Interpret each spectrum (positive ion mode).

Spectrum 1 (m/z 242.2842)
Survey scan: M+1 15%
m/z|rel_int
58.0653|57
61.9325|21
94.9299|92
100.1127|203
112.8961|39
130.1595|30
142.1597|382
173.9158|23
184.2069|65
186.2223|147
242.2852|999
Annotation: [M]+ of C16H36N: Tetrabutylammonium, CCCC[N+](CCCC)(CCCC)CCCC. Class: Organonitrogen compounds. Estimated probability 0.93. tR 1227 s. CE 35.
Ranked candidates for C16H36N [M]+: 0.93 Tetrabutylammonium, CCCC[N+](CCCC)(CCCC)CCCC | 0.07 not listed

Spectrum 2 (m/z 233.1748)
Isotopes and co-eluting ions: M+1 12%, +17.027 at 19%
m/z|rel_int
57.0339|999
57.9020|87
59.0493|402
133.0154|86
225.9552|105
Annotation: Assigned ions: 59.0493 C3H7O+, 57.0339 C3H5O+. Ion formula C12H25O4+; adduct and structure open. Estimated probability 0.96. tR 1208 s. CE 35.
Ranked candidates: 0.10 3-[3-(3-prop-2-enoxypropoxy)propoxy]propan-1-ol, C=CCOCCCOCCCOCCCO as [M+H]+ | 0.06 Tetrapropylene glycol, CC(O)COC(C)COC(C)COC(C)CO as [M+H-H2O]+ | 0.84 not listed

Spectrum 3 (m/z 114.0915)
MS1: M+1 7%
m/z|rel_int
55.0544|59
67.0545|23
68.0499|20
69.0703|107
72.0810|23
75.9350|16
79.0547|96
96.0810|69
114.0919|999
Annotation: Ion formula C6H12NO+; adduct and structure open. Estimated probability 1.00. tR 1229 s. CE 35.

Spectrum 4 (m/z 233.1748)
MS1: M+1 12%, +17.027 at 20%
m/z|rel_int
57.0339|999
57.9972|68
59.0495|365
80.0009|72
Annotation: Ion formula C12H25O4+; adduct and structure open. Estimated probability 0.96. tR 1229 s. CE 35.
Ranked candidates: 0.05 Tetrapropylene glycol, CC(O)COC(C)COC(C)COC(C)CO as [M+H-H2O]+ | 0.05 3-[3-(3-prop-2-enoxypropoxy)propoxy]propan-1-ol, C=CCOCCCOCCCOCCCO as [M+H]+ | 0.04 CC=COC(C)COCC(C)OCC(C)O as [M+H]+ (in silico) | 0.86 not listed

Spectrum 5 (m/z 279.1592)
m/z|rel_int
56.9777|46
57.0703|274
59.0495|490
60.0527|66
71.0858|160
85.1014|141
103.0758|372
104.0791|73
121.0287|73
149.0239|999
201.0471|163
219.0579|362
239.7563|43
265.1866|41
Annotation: Fragment formulas: 149.0239 C8H5O3+, 103.0758 C5H11O2+, 59.0495 C3H7O+, 57.0703 C4H9+. Ion formula C16H23O4+; adduct and structure open. Class: Benzene and substituted derivatives. Estimated probability 1.00. tR 1215 s. CE 35.
Ranked candidates for C16H22O4 [M+H]+: 0.30 Dibutyl phthalate, CCCCOC(=O)c1ccccc1C(=O)OCCCC | 0.06 Octyl hydrogen phthalate, CCCCCCCCOC(=O)c1ccccc1C(=O)O | 0.04 Diisobutyl phthalate, CC(C)COC(=O)c1ccccc1C(=O)OCC(C)C | 0.60 not listed

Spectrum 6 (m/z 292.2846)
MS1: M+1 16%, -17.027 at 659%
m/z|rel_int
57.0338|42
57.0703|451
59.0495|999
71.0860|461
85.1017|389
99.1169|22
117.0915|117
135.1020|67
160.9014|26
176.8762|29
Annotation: Main product ions: 135.1020 C6H15O3+, 117.0915 C6H13O2+, 85.1017 C6H13+, 71.0860 C5H11+, 59.0495 C3H7O+, 57.0703 C4H9+. C16H38NO3+; most likely C16H34O3 as [M+NH4]+. No structure assigned. Estimated probability 0.95. tR 1224 s. CE 35.

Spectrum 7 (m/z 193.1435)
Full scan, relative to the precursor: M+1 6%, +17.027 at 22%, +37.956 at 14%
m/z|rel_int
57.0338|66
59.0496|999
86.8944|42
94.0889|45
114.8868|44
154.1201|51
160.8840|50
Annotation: Ion formula C9H21O4+; adduct and structure open. Estimated probability 0.93. tR 1215 s. CE 35.
Ranked candidates for C9H20O4 [M+H]+: 0.20 2-[2-(2-hydroxypropoxy)propoxy]propan-1-ol, CC(O)COC(C)COC(C)CO | 0.04 CC(CO)OCCCOCCCO (in silico) | 0.03 CCOCCC(OCC)OCCO (in silico) | 0.73 not listed

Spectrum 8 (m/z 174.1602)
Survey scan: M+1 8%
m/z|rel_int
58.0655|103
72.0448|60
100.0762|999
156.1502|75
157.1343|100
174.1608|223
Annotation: Ion formula C8H20N3O+; adduct and structure open. Class: Carboxylic acids and derivatives. Estimated probability 1.00. tR 1213 s. CE 35.

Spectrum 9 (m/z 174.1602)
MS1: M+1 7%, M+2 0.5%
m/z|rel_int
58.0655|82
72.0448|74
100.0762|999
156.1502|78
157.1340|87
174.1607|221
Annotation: Main product ions: 157.1340 C8H17N2O+, 100.0762 C5H10NO+. Ion formula C8H20N3O+; adduct and structure open. Class: Carboxylic acids and derivatives. Estimated probability 1.00. tR 1223 s. CE 35.

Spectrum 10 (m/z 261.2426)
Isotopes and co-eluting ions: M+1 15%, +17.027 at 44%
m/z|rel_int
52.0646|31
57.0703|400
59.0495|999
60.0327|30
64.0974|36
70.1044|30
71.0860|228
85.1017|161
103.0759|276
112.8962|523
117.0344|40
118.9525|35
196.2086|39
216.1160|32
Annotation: Assigned ions: 103.0759 C5H11O2+, 71.0860 C5H11+, 59.0495 C3H7O+, 57.0703 C4H9+. C15H33O3+; most likely C15H32O3 as [M+H]+. No structure assigned. Class: Organooxygen compounds. Estimated probability 0.96. tR 1229 s. CE 35.
Ranked candidates for C15H32O3 [M+H]+: 0.45 1-[2-(2-methoxyethoxy)ethoxy]decane, CCCCCCCCCCOCCOCCOC | 0.55 not listed

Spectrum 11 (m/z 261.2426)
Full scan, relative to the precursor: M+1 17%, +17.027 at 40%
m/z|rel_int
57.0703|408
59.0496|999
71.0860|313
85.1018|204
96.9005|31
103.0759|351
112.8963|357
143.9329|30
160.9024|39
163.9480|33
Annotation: Fragments: 103.0759 C5H11O2+, 85.1018 C6H13+, 71.0860 C5H11+, 59.0496 C3H7O+, 57.0703 C4H9+. C15H33O3+; most likely C15H32O3 as [M+H]+. No structure assigned. Class: Organooxygen compounds. Estimated probability 0.97. tR 1213 s. CE 35.
Ranked candidates for C15H32O3 [M+H]+: 0.45 1-[2-(2-methoxyethoxy)ethoxy]decane, CCCCCCCCCCOCCOCCOC | 0.55 not listed

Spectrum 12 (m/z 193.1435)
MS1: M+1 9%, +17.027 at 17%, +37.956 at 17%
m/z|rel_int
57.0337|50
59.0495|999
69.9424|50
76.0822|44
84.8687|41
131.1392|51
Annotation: Ion formula C9H21O4+; adduct and structure open. Estimated probability 0.93. tR 1220 s. CE 35.
Ranked candidates for C9H20O4 [M+H]+: 0.26 2-[2-(2-hydroxypropoxy)propoxy]propan-1-ol, CC(O)COC(C)COC(C)CO | 0.11 3-[3-(3-hydroxypropoxy)propoxy]propan-1-ol, OCCCOCCCOCCCO | 0.04 CC(CO)OCCCOCCCO (in silico) | 0.59 not listed

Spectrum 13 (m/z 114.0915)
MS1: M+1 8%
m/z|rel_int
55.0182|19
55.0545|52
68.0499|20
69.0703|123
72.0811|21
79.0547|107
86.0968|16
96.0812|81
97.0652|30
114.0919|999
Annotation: Assigned ions: 96.0812 C6H10N+, 79.0547 C6H7+, 69.0703 C5H9+. Ion formula C6H12NO+; adduct and structure open. Estimated probability 1.00. tR 1213 s. CE 35.

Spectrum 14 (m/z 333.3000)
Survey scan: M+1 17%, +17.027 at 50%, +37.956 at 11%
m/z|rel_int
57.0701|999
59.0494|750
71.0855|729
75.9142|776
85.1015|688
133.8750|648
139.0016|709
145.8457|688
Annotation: Ion formula C19H41O4+; adduct and structure open. Estimated probability 0.92. tR 1228 s. CE 35.
Ranked candidates for C19H40O4 [M+H]+: 0.42 2-[2-(2-tridecoxyethoxy)ethoxy]ethanol, CCCCCCCCCCCCCOCCOCCOCCO | 0.58 not listed

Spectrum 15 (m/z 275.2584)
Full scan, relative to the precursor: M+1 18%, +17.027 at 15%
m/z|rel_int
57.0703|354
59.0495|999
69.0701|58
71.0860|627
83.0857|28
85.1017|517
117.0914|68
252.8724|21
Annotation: C16H35O3+; most likely C16H34O3 as [M+H]+. No structure assigned. Estimated probability 0.99. tR 1218 s. CE 35.
Ranked candidates for C16H34O3 [M+H]+: 0.11 1-(1-decoxypropan-2-yloxy)propan-2-ol, CCCCCCCCCCOCC(C)OCC(C)O | 0.08 CC(C)CCCC(C)CCOCC(C)OCC(C)O (in silico) | 0.81 not listed

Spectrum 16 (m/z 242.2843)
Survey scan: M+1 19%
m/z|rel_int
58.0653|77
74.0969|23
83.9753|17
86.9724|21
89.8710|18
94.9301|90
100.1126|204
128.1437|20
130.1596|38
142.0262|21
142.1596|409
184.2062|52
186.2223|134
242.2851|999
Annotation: [M]+ of C16H36N: Tetrabutylammonium, CCCC[N+](CCCC)(CCCC)CCCC. Class: Organonitrogen compounds. Estimated probability 0.93. tR 1208 s. CE 35.
Ranked candidates for C16H36N [M]+: 0.93 Tetrabutylammonium, CCCC[N+](CCCC)(CCCC)CCCC | 0.07 not listed

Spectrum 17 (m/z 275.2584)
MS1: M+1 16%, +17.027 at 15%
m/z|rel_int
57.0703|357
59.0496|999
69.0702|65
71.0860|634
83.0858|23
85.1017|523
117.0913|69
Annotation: Fragments: 85.1017 C6H13+, 71.0860 C5H11+, 59.0496 C3H7O+. C16H35O3+; most likely C16H34O3 as [M+H]+. No structure assigned. Estimated probability 0.99. tR 1213 s. CE 35.
Ranked candidates for C16H34O3 [M+H]+: 0.11 1-(1-decoxypropan-2-yloxy)propan-2-ol, CCCCCCCCCCOCC(C)OCC(C)O | 0.08 CC(C)CCCC(C)CCOCC(C)OCC(C)O (in silico) | 0.81 not listed

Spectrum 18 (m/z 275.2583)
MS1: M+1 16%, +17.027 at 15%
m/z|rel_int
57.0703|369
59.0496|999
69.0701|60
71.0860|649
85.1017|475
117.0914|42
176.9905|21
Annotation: C16H35O3+; most likely C16H34O3 as [M+H]+. No structure assigned. Estimated probability 0.99. tR 1223 s. CE 35.
Ranked candidates for C16H34O3 [M+H]+: 0.11 1-(1-decoxypropan-2-yloxy)propan-2-ol, CCCCCCCCCCOCC(C)OCC(C)O | 0.08 CC(C)CCCC(C)CCOCC(C)OCC(C)O (in silico) | 0.81 not listed

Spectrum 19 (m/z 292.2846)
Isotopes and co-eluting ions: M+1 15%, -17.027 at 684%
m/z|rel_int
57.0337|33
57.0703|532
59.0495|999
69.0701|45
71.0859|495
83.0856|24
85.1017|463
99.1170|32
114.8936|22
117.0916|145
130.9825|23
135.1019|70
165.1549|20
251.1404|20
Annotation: Main product ions: 71.0859 C5H11+, 59.0495 C3H7O+, 57.0703 C4H9+. C16H38NO3+; most likely C16H34O3 as [M+NH4]+. No structure assigned. Estimated probability 0.95. tR 1229 s. CE 35.

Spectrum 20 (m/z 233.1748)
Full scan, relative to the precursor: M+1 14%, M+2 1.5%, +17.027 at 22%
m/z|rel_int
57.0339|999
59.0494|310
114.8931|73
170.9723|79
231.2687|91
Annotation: Fragments: 59.0494 C3H7O+, 57.0339 C3H5O+. Ion formula C12H25O4+; adduct and structure open. Estimated probability 0.94. tR 1213 s. CE 35.
Ranked candidates: 0.07 CC=COC(C)COCC(C)OCC(C)O as [M+H]+ (in silico) | 0.05 Tetrapropylene glycol, CC(O)COC(C)COC(C)COC(C)CO as [M+H-H2O]+ | 0.88 not listed

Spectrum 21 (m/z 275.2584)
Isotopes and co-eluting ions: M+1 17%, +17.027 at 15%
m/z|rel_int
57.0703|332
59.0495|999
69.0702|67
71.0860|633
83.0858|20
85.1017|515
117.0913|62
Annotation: C16H35O3+; most likely C16H34O3 as [M+H]+. No structure assigned. Estimated probability 0.99. tR 1228 s. CE 35.
Ranked candidates for C16H34O3 [M+H]+: 0.11 1-(1-decoxypropan-2-yloxy)propan-2-ol, CCCCCCCCCCOCC(C)OCC(C)O | 0.08 CC(C)CCCC(C)CCOCC(C)OCC(C)O (in silico) | 0.81 not listed

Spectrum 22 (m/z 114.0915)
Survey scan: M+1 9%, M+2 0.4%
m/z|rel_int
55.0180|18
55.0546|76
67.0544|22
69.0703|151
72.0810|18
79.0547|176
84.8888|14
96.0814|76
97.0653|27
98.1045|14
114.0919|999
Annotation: Ion formula C6H12NO+; adduct and structure open. Estimated probability 1.00. tR 1218 s. CE 35.

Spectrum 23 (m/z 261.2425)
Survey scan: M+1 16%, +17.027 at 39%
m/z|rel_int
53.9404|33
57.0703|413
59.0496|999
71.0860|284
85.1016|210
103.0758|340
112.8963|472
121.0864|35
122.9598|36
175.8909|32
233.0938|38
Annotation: Peaks explained: 103.0758 C5H11O2+, 71.0860 C5H11+, 59.0496 C3H7O+, 57.0703 C4H9+. C15H33O3+; most likely C15H32O3 as [M+H]+. No structure assigned. Class: Organooxygen compounds. Estimated probability 0.97. tR 1224 s. CE 35.
Ranked candidates for C15H32O3 [M+H]+: 0.45 1-[2-(2-methoxyethoxy)ethoxy]decane, CCCCCCCCCCOCCOCCOC | 0.55 not listed

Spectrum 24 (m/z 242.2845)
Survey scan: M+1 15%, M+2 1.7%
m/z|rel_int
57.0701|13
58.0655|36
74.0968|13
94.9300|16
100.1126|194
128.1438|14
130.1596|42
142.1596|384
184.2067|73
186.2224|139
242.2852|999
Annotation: Losses: C4H8 (butene) to 186.2224. C16H36N, seen as [M]+. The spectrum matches Tetrabutylammonium, C(C)CC[N+](CCCC)(CCCC)CCCC (MSI level 2). Compound class: Organic nitrogen compounds > Organonitrogen compounds. tR 1221 s. CE 35.

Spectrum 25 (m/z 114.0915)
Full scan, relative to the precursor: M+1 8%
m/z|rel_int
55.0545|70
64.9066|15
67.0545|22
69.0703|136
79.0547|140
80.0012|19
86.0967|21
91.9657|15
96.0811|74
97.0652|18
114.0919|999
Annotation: Ion formula C6H12NO+; adduct and structure open. Estimated probability 1.00. tR 1224 s. CE 35.

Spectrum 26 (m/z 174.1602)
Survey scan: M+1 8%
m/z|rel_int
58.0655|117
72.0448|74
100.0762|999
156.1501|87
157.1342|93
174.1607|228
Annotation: Ion formula C8H20N3O+; adduct and structure open. Class: Carboxylic acids and derivatives. Estimated probability 1.00. tR 1218 s. CE 35.

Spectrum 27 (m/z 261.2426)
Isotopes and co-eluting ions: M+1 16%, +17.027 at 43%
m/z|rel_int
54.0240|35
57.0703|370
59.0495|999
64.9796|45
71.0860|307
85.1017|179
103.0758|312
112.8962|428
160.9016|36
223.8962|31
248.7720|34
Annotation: Fragment formulas: 103.0758 C5H11O2+, 59.0495 C3H7O+, 57.0703 C4H9+. C15H33O3+; most likely C15H32O3 as [M+H]+. No structure assigned. Class: Organooxygen compounds. Estimated probability 0.97. tR 1218 s. CE 35.
Ranked candidates for C15H32O3 [M+H]+: 0.45 1-[2-(2-methoxyethoxy)ethoxy]decane, CCCCCCCCCCOCCOCCOC | 0.55 not listed

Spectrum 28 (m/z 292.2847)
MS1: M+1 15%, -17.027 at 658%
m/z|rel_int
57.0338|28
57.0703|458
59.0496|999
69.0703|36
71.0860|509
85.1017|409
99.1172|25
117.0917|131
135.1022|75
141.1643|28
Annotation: C16H38NO3+; most likely C16H34O3 as [M+NH4]+. No structure assigned. Estimated probability 0.95. tR 1213 s. CE 35.

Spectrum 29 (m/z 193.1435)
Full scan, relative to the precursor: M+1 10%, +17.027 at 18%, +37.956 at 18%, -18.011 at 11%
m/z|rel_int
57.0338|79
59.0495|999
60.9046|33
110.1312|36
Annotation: Assigned ions: 59.0495 C3H7O+, 57.0338 C3H5O+. Ion formula C9H21O4+; adduct and structure open. Estimated probability 0.98. tR 1210 s. CE 35.
Ranked candidates for C9H20O4 [M+H]+: 0.30 2-[2-(2-hydroxypropoxy)propoxy]propan-1-ol, CC(O)COC(C)COC(C)CO | 0.03 CC(CO)OCCCOCCCO (in silico) | 0.67 not listed

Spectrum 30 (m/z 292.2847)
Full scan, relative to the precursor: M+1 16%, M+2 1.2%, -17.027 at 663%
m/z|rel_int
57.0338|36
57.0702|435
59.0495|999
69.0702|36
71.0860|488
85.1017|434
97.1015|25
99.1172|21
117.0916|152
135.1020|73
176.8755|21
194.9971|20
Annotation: C16H38NO3+; most likely C16H34O3 as [M+NH4]+. No structure assigned. Estimated probability 0.95. tR 1219 s. CE 35.

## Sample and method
Organism or sample type: Vibrio cholerae
Instrument: Thermo Fusion Orbitrap
Run details: material: bacterial cells; method: hilic pos; strain: N16961 background; sample source: Bacterial origin; factor: mutanat
Study: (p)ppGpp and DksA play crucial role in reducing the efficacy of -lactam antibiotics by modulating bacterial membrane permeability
